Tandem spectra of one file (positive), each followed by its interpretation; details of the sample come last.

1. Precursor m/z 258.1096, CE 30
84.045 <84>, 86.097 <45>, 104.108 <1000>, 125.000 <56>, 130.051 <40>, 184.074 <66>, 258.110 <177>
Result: The precursor loses C3H6O2 (methyl acetate or propionic acid) to 184.074. Marker ions: 184.074 phosphocholine head group, 104.108 choline. Neutral formula C8H20NO6P ([M+H]+); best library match Glycero-3-phosphocholine, SMILES C[N+](C)(C)CCOP(=O)([O-])OCC(O)CO. (Glycerophospholipids). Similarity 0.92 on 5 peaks. Retention 1.4 min.

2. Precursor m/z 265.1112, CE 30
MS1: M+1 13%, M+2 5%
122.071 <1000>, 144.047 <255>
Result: Ion formula C12H17N4OS+; adduct and structure open. Class: Diazines. Estimated probability 1.00. Retention 1.4 min.

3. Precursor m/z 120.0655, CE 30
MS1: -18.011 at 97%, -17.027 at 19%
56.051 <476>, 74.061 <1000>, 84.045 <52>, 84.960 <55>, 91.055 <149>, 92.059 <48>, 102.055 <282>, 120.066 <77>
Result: Fragment formulas: 102.055 C4H8NO2+, 84.045 C4H6NO+, 74.061 C3H8NO+, 56.051 C3H6N+. C4H10NO3+; most likely C4H9NO3 as [M+H]+. No structure assigned. Class: Carboxylic acids and derivatives. Estimated probability 0.99. Retention 1.5 min.
Chance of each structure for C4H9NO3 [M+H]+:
0.16 threonine, CC(O)C(N)C(=O)O
0.84 other

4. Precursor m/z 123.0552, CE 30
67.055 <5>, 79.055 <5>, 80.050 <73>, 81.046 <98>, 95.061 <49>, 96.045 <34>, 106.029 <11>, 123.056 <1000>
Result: Fragment formulas: 81.046 C4H5N2+, 80.050 C5H6N+. Ion formula C6H7N2O+; adduct and structure open. Estimated probability 1.00. Retention 1.5 min.

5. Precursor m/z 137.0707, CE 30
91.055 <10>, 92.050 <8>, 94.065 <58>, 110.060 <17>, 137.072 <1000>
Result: Assigned ions: 110.060 C6H8NO+, 94.065 C6H8N+, 92.050 C6H6N+. Ion formula C7H9N2O+; adduct and structure open. Class: Pyridines and derivatives. Estimated probability 1.00. Retention 1.5 min.

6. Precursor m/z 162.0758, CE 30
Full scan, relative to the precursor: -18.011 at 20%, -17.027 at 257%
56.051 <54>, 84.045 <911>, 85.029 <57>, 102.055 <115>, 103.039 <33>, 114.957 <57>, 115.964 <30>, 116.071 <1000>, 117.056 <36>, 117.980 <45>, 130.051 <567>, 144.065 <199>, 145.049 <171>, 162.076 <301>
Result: Neutral losses: H2O (water) to 144.065, CH4O (methanol) to 130.051, CH2O2 (formic acid (or H2O + CO)) to 116.071. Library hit: Glutamic acid gamma methyl ester; C6H11NO4; [M+H]+; OC(=O)C(N)CCC(=O)OC. Isomers are not excluded. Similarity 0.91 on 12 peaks. Retention 1.5 min.

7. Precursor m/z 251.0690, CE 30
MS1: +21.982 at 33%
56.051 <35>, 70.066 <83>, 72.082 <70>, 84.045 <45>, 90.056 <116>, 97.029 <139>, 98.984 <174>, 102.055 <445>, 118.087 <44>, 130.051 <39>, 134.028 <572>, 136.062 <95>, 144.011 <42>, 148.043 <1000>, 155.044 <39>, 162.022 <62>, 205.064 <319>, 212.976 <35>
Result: Main product ions: 148.043 C5H10NO2S+, 134.028 C4H8NO2S+, 102.055 C4H8NO2+. C8H15N2O5S+; most likely C8H14N2O5S as [M+H]+. No structure assigned. Class: Carboxylic acids and derivatives. Estimated probability 0.97. Retention 1.6 min.

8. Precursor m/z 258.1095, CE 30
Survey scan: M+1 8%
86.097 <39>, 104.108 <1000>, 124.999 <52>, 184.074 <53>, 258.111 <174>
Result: Assigned ions: 184.074 C5H15NO4P+, 124.999 C2H6O4P+, 104.108 C5H14NO+. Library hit: Glycero-3-phosphocholine; C8H21NO6P; [M]+; C[N+](C)(C)CCOP(=O)(O)OCC(O)CO. (Lipids and lipid-like molecules / Glycerophospholipids). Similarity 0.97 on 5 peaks. Retention 1.6 min.

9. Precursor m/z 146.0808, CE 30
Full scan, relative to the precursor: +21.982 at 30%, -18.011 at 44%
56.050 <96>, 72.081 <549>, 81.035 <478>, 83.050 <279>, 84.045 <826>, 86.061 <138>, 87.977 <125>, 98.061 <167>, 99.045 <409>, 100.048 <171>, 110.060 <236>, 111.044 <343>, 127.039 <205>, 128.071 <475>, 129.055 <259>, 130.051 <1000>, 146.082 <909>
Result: Fragment formulas: 130.051 C5H8NO3+, 84.045 C4H6NO+. Ion formula C6H12NO3+; adduct and structure open. Estimated probability 0.95. Retention 1.7 min.

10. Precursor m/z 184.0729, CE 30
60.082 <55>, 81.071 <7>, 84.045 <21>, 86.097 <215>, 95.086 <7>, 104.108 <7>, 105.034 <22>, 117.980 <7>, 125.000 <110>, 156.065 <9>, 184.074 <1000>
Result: Peaks explained: 125.000 C2H6O4P+, 86.097 C5H12N+, 84.045 C4H6NO+, 60.082 C3H10N+. Best structure, with high confidence: Phosphocholine, C[N+](C)(C)CCOP(=O)([O-])O (C5H15NO4P, [M]+). Estimated probability 0.93. Retention 1.7 min.
Chance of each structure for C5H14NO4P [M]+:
0.93 Phosphocholine, C[N+](C)(C)CCOP(=O)([O-])O
0.07 other

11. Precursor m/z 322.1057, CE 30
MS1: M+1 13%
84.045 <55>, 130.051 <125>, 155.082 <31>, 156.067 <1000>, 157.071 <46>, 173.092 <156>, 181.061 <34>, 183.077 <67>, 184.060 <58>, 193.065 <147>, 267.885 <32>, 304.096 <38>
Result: Fragments: 193.065 C6H13N2O3S+, 183.077 C8H11N2O3+, 156.067 C7H10NO3+, 130.051 C5H8NO3+. C11H20N3O6S+; most likely C11H19N3O6S as [M+H]+. No structure assigned. Estimated probability 1.00. Retention 1.8 min.
Chance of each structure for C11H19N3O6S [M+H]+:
0.19 CC(NC(CCC(N)=O)C(=O)O)C(=O)NC(CS)C(=O)O (in silico)
0.81 other

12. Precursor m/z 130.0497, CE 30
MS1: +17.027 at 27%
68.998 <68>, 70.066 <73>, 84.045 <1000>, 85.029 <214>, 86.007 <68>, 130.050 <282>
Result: Peaks explained: 85.029 C4H5O2+, 84.045 C4H6NO+, 68.998 C3HO2+. Ion formula C5H8NO3+; adduct and structure open. Possibly formed in the source. Estimated probability 1.00. Retention 1.8 min.

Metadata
Source: Homo sapiens
MS platform: Agilent 6545 QTOF
Extract: 80% methanol
Material: breast cancer cells
Strain: MDA-MB-231
Genotype: control (empty vector)
This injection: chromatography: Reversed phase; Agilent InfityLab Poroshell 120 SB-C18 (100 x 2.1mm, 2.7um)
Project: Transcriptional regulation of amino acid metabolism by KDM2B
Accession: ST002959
